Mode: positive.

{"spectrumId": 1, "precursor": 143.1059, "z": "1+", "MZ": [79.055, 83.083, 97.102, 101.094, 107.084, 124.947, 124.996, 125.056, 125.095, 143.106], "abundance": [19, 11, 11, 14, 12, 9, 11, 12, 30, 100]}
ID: Likely formula C8H14O2 ([M+H]+, ion C8H15O2+). Confidence 0.95. Elutes at 1.3 min.
Peak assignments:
- 143.106 precursor
- 125.095 C8H13O+
- 107.084 C8H11+
- 97.102 C7H13+
- 79.055 C6H7+
Structure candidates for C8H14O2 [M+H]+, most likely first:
- gamma-Octanolactone, CCCCC1CCC(=O)O1 0.30
- CCCC1CCCC(=O)O1 0.11
- 4,6-dimethyloxepan-2-one, CC1COC(=O)CC(C)C1 0.04
- none of these 0.55

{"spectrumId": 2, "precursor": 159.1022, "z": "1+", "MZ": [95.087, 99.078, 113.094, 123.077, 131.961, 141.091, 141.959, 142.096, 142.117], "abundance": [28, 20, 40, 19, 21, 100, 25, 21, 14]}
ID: Likely formula C8H14O3 ([M+H]+, ion C8H15O3+). Confidence 0.96. Elutes at 1.7 min.
Peak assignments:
- 141.091 C8H13O2+
- 113.094 C7H13O+
- 95.087 C7H11+
Structure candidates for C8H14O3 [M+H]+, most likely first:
- 5-Oxooctanoic acid, CCCC(=O)CCCC(=O)O 0.18
- 6-(hydroxymethyl)-3,3-dimethyloxan-2-one, CC1(C)CCC(CO)OC1=O 0.04
- 3a-ethyl-3,4,5,6a-tetrahydro-2H-furo[2,3-b]furan-4-ol, CCC12CCOC1OCC2O 0.04
- none of these 0.74

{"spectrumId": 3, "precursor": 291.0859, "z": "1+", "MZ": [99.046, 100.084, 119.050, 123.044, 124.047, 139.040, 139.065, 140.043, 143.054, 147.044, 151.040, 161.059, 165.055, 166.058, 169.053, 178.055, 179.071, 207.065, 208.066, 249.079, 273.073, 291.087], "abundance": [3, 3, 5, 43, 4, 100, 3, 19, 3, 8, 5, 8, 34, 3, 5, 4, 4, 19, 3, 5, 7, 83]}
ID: C15H14O6, [M+H]+: epicatechin or an isomer (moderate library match). Oc1cc(O)c2c(c1)OC(c1ccc(O)c(O)c1)C(O)C2 The isomer 3`,4,4`,5,7-Pentahydroxyflavan (Oc1cc(O)c2c(c1)OC(c1ccc(O)c(O)c1)CC2O) fits about as well. Compound class: Flavonoids. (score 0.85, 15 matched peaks). Elutes at 2.1 min.
Peak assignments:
- 291.087 precursor
- 273.073 C15H13O5+
- 207.065 C11H11O4+
- 179.071 C10H11O3+
- 165.055 C9H9O3+
- 161.059 C10H9O2+
- 151.040 C8H7O3+
- 147.044 C9H7O2+
- 139.040 C7H7O3+
- 123.044 C7H7O2+
- 119.050 C8H7O+

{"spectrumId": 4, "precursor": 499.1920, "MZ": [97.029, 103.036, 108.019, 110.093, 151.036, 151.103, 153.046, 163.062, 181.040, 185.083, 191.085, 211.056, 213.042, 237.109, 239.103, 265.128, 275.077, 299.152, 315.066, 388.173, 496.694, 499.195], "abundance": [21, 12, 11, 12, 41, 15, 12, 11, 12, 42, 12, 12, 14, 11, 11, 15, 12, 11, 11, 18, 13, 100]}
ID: Unassigned. Elutes at 2.8 min.

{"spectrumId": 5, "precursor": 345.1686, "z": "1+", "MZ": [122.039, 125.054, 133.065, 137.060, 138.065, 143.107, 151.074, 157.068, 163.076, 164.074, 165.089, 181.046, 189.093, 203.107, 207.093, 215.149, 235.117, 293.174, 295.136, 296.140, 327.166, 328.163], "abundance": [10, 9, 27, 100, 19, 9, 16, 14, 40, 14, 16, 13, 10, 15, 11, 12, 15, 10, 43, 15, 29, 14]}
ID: The ion is C20H25O5+. Confidence 1.00. Elutes at 3.0 min.
Peak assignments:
- 295.136 C19H19O3+
- 203.107 C13H15O2+
- 189.093 C12H13O2+
- 165.089 C10H13O2+
- 163.076 C10H11O2+
- 151.074 C9H11O2+
- 143.107 C8H15O2+
- 137.060 C8H9O2+
- 133.065 C9H9O+
Structure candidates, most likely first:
- Secoisolariciresinol, COc1cc(CC(CO)C(CO)Cc2ccc(O)c(OC)c2)ccc1O as [M+H-H2O]+ 0.25
- 3,4-Divanillyltetrahydrofuran, COc1cc(CC2COCC2Cc2ccc(O)c(OC)c2)ccc1O as [M+H]+ 0.08
- none of these 0.67

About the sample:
Species: Homo sapiens
MS platform: maXis
Preparation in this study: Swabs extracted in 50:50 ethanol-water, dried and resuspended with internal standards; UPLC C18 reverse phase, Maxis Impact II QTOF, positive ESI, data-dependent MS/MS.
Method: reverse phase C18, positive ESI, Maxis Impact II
Clinical group: healthy
Time: Week 12
Material: skin swab, lower back
Dataset: Lululemon clothes study
Keywords: clothes, beauty
